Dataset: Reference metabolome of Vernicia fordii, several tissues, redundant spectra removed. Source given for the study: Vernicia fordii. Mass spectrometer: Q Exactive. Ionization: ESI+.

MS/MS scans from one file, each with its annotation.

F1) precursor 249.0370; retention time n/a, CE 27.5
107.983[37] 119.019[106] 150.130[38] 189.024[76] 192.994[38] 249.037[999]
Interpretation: Unknown.

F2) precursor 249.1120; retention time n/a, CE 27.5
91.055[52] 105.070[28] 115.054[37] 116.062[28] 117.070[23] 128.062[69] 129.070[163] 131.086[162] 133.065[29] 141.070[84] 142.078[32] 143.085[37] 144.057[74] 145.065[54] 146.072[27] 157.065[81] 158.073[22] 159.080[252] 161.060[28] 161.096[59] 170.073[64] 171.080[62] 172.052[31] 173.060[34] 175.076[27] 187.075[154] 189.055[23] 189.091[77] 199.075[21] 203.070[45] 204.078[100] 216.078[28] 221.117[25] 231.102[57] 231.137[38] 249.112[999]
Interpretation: Composition C14H17O4+; not identified further. (p = 1.00)

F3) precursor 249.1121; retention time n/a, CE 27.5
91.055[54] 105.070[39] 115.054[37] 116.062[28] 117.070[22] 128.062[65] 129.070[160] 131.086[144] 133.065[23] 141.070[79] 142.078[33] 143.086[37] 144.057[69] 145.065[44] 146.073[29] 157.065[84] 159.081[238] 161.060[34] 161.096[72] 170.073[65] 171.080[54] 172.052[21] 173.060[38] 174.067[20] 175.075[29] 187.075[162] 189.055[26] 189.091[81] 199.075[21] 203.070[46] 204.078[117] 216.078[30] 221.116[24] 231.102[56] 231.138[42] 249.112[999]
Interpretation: Composition C14H17O4+; not identified further. (p = 1.00)

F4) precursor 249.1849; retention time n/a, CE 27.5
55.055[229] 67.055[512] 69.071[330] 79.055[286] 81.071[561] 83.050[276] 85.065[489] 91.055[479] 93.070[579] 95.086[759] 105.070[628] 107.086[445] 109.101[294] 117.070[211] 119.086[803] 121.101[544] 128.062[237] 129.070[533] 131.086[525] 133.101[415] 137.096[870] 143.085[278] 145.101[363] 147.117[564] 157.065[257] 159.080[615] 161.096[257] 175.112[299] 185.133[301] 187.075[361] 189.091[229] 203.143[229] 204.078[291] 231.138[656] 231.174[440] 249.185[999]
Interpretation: Composition C16H25O2+; not identified further. (p = 1.00)

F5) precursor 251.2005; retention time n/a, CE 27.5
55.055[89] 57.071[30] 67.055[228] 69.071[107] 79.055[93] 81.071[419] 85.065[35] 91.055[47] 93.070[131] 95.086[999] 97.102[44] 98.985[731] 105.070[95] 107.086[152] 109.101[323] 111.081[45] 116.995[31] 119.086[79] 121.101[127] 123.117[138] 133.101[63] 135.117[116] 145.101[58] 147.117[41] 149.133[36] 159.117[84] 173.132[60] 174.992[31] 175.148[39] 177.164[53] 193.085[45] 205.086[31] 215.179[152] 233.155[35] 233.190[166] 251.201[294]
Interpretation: Composition C16H27O2+; not identified further. (p = 1.00)

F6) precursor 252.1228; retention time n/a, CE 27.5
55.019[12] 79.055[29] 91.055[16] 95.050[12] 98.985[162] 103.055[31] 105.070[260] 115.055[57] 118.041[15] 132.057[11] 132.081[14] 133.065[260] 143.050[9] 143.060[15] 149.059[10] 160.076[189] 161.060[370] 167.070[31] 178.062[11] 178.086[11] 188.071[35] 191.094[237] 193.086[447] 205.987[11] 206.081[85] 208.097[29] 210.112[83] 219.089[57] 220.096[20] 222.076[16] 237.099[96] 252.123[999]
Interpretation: Composition C13H18NO4+; not identified further. (p = 0.91)

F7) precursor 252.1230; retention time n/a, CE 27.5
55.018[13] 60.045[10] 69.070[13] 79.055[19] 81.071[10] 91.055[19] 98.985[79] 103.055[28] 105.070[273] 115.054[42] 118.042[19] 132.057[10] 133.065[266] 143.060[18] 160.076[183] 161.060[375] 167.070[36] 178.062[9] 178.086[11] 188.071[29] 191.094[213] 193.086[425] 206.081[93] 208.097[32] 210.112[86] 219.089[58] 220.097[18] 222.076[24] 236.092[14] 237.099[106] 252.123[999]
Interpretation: Composition C13H18NO4+; not identified further. (p = 0.91)

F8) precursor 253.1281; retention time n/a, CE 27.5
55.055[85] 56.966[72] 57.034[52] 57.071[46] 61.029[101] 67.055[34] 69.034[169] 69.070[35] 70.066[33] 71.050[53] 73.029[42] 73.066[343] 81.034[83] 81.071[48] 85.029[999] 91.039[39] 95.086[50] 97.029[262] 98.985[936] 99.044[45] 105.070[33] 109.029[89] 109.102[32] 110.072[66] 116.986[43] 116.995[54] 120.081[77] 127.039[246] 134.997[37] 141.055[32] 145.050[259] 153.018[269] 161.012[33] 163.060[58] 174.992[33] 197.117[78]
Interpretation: C10H21O7+; most likely C10H20O7 as [M+H]+. No structure assigned. (p = 0.97)

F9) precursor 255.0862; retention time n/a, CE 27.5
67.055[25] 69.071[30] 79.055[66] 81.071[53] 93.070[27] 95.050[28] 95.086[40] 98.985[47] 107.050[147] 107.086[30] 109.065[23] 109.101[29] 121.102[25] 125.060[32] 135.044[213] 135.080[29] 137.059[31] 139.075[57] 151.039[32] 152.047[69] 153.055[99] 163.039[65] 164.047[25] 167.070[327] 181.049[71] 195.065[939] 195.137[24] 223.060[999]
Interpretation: Level 3: related to the [M+H]+ ion of 2,6-Dimethoxy-4-methylphenol, COc1cc(C)cc(OC)c1O, with +C3H2O3 (+86.0004 Da). Likely C12H14O6, observed as [M+H]+. The formula is firmer than the structure.

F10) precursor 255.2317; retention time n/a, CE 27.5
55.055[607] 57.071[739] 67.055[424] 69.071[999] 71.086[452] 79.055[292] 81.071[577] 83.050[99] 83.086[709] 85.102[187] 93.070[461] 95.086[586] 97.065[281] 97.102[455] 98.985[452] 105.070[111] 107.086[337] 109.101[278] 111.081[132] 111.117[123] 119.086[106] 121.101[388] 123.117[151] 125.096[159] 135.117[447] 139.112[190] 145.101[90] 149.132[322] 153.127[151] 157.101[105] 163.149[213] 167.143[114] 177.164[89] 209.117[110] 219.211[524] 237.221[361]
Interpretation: Composition C16H31O2+; not identified further. Class: Fatty Acyls. (p = 1.00)

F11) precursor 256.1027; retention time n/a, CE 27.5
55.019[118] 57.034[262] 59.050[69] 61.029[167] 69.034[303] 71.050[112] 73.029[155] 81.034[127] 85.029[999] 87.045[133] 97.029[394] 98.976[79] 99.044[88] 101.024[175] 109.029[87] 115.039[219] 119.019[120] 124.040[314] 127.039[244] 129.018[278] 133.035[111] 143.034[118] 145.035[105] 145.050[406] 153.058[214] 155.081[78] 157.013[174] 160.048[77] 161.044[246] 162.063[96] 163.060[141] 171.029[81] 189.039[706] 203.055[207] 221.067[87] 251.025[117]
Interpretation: Composition C8H18NO8+; not identified further. (p = 1.00)

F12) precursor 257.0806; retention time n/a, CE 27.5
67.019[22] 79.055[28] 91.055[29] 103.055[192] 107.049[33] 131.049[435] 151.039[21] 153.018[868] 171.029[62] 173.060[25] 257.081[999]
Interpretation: Pinocembrin, C15H12O4, [M+H]+, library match (level 2). SMILES O=C1CC(c2ccccc2)Oc2cc(O)cc(O)c21

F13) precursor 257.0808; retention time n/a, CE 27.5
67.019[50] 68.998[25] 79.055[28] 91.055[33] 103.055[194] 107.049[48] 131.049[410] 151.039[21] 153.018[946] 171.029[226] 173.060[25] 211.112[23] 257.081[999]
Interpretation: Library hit: Pinocembrin; C15H12O4; [M+H]+; O=C1CC(c2ccccc2)Oc2cc(O)cc(O)c21.

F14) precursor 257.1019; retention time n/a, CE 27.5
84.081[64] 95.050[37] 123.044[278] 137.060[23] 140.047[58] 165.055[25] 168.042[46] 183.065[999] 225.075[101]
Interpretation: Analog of ethyl 2-(2-acetyl-3,5-dihydroxyphenyl)acetate (CCOC(=O)Cc1cc(O)cc(O)c1C(C)=O); mass difference +18.0106, +H2O. Ion formula C12H17O6+. The link is tentative.

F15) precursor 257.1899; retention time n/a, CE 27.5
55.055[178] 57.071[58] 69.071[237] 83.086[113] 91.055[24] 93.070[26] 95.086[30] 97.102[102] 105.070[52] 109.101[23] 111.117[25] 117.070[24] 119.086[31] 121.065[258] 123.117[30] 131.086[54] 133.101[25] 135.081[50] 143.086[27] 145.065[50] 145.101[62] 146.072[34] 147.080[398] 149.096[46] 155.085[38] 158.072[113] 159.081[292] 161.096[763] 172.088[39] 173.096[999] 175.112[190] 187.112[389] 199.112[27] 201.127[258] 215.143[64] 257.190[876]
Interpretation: Composition C18H25O+; not identified further. (p = 1.00).
Possible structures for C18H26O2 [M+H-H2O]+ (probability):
  0.30 Cc1cc2c(cc1O)CC1(O)CCCC(C)(C)C1CC2
  0.11 13-Methyl-8,11,13-podocarpatriene-3,12-diol, Cc1cc2c(cc1O)C1(C)CCC(O)C(C)(C)C1CC2
  0.04 COc1ccc2c(c1)C1(C)CCC(O)C(C)(C)C1CC2
  0.55 other

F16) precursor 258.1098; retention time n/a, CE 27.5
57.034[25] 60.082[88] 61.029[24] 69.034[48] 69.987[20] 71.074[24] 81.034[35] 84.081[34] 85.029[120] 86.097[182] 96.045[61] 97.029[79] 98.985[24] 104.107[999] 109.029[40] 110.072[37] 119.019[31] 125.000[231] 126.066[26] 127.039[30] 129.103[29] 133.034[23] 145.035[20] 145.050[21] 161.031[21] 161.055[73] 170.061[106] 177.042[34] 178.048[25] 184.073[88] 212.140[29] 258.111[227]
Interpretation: No confident match or formula.

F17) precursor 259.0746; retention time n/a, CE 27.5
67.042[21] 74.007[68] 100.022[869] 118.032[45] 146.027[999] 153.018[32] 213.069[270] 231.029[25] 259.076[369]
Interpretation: Composition C10H15N2O4S+; not identified further. (p = 0.99)

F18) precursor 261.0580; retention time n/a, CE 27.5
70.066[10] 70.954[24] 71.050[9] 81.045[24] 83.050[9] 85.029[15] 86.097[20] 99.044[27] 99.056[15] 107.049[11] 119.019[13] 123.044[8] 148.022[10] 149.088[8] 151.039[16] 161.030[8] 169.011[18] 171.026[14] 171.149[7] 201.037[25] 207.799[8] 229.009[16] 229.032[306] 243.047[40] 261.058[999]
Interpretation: C8H14NaO8+; most likely C8H14O8 as [M+Na]+. No structure assigned. (p = 0.94)
